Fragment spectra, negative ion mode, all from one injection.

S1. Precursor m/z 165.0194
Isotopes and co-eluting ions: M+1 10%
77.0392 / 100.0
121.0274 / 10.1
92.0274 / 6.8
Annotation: Likely formula C8H6O4 ([M-H]-, ion C8H5O4-). tR 240 s.
Structure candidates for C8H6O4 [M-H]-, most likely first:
- Terephthalic acid, O=C(O)c1ccc(C(=O)O)cc1, p=0.34
- O=C(O)C=C1C=CC(C(=O)O)=C1, p=0.05
- other, p=0.61
Peak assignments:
- m/z 77.0392 C6H5- (loss of C2O4)

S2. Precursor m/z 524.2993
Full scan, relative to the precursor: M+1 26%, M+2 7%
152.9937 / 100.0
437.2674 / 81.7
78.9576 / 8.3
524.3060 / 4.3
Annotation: LPS 18:0, C24H48NO9P, [M-H]- (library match). Class: lysophosphatidylserine. tR 234 s.
Peak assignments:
- m/z 78.9576 O3P-
- m/z 437.2674 C21H42O7P- (loss of C3H5NO2)

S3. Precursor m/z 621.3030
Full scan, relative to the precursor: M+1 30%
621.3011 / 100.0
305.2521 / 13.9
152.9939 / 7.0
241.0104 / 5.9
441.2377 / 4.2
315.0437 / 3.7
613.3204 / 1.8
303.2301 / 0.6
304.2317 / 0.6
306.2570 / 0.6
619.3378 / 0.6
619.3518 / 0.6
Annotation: Fragments are those of a lysophosphatidylinositol. Mass fits LPI 20:3, C29H51O12P, as [M-H]-. Double-bond position and branching are not determined. tR 239 s.
Peak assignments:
- m/z 241.0104 C6H10O8P-
- m/z 303.2301 C20H31O2-
- m/z 441.2377 C23H38O6P- (loss of C6H12O6)
- m/z 621.3011 C29H50O12P- precursor

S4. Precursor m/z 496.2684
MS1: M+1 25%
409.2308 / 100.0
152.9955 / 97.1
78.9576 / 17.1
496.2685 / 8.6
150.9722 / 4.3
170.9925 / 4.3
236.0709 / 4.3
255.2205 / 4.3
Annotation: Lipid LPS 16:0 (C22H44NO9P, [M-H]-), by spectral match. Branching and the place of the chain on the backbone are not determined. Compound class: lysophosphatidylserine. tR 237 s.
Peak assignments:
- m/z 78.9576 O3P-
- m/z 152.9955 C3H6O5P-
- m/z 496.2685 C22H43NO9P- precursor

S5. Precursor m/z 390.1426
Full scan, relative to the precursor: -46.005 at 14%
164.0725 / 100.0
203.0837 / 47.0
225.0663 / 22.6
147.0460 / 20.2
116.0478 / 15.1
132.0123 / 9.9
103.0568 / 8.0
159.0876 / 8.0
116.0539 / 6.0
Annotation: Composition C16H24NO10-; not identified further. This ion alone may not settle the call. tR 249 s.
Peak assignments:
- m/z 103.0568 C8H7-
- m/z 147.0460 C9H7O2-
- m/z 164.0725 C9H10NO2-

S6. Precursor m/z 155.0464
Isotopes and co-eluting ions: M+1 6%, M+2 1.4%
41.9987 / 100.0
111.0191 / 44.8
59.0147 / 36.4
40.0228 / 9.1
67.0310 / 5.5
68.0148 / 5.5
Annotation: Tentative composition C6H7N2O3-. May be an in-source fragment. tR 231 s.
Peak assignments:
- m/z 41.9987 CNO- (loss of C5H7NO2)
- m/z 59.0147 C2H3O2- (loss of C4H4N2O)
- m/z 67.0310 C3H3N2- (loss of C3H4O3)
- m/z 68.0148 C3H2NO- (loss of C3H5NO2)
- m/z 111.0191 C4H3N2O2- (loss of C2H4O)

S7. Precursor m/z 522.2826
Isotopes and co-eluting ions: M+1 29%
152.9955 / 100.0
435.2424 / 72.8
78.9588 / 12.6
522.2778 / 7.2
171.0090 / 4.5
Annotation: Likely formula C24H46NO9P ([M-H]-, ion C24H45NO9P-). Likely class: Glycerophospholipids. tR 235 s.
Peak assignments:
- m/z 78.9588 O3P-
- m/z 152.9955 C3H6O5P-
- m/z 522.2778 C24H45NO9P- precursor

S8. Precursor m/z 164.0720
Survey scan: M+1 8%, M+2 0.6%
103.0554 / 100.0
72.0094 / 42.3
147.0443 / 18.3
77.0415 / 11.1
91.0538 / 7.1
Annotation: Composition C9H10NO2-; not identified further. Likely class: Carboxylic acids and derivatives. Possibly an in-source product of S5. tR 250 s.
Peak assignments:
- m/z 72.0094 C2H2NO2- (loss of C7H8)
- m/z 91.0538 C7H7- (loss of C2H3NO2)
- m/z 103.0554 C8H7- (loss of CH3NO2)
- m/z 147.0443 C9H7O2- (loss of NH3)

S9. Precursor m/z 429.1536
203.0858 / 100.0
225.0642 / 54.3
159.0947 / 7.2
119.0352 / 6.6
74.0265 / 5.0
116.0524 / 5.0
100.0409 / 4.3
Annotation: Putatively Tryptophan (C11H12N2O2, [2M+Na-2H]-): NC(Cc1c[nH]c2ccccc12)C(=O)O. (Organoheterocyclic compounds > Indoles and derivatives). tR 248 s.

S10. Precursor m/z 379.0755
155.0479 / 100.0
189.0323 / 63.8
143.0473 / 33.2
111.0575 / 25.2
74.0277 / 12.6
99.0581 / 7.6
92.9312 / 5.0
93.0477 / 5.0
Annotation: Composition C12H19N4O6S2-; not identified further. Likely class: Carboxylic acids and derivatives. tR 232 s.
Peak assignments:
- m/z 93.0477 C2H9N2S-
- m/z 111.0575 C5H7N2O-
- m/z 143.0473 C5H7N2O3-
- m/z 155.0479 C3H11N2O3S-

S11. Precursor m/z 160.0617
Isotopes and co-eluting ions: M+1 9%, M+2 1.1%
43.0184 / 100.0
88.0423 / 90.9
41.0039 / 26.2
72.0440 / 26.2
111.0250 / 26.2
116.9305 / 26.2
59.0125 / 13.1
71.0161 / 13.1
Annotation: Likely formula C6H11NO4 ([M-H]-, ion C6H10NO4-). Likely class: Carboxylic acids and derivatives. tR 231 s.
Structure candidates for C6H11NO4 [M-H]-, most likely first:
- 2-(2-hydroxypropanoylamino)propanoic acid, CC(O)C(=O)NC(C)C(=O)O, p=0.48
- other, p=0.52
Peak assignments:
- m/z 41.0039 C2HO- (loss of C4H9NO3)
- m/z 43.0184 C2H3O- (loss of C4H7NO3)
- m/z 59.0125 C2H3O2- (loss of C4H7NO2)
- m/z 72.0440 C3H6NO- (loss of C3H4O3)

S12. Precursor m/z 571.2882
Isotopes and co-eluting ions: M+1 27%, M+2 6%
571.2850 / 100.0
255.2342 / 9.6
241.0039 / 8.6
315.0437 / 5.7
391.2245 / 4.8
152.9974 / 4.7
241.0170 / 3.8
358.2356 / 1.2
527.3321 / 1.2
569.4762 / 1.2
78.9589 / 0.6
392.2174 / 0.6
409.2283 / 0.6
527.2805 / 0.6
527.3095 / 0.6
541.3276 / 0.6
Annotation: Composition C25H48O12P-; not identified further. Likely class: Glycerophospholipids. tR 246 s.
Peak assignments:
- m/z 78.9589 O3P-
- m/z 255.2342 C16H31O2-
- m/z 391.2245 C19H36O6P- (loss of C6H12O6)
- m/z 571.2850 C25H48O12P- precursor

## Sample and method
Source: Homo sapiens
Mass spectrometer: ABI Sciex 6600 TripleTOF
Sample: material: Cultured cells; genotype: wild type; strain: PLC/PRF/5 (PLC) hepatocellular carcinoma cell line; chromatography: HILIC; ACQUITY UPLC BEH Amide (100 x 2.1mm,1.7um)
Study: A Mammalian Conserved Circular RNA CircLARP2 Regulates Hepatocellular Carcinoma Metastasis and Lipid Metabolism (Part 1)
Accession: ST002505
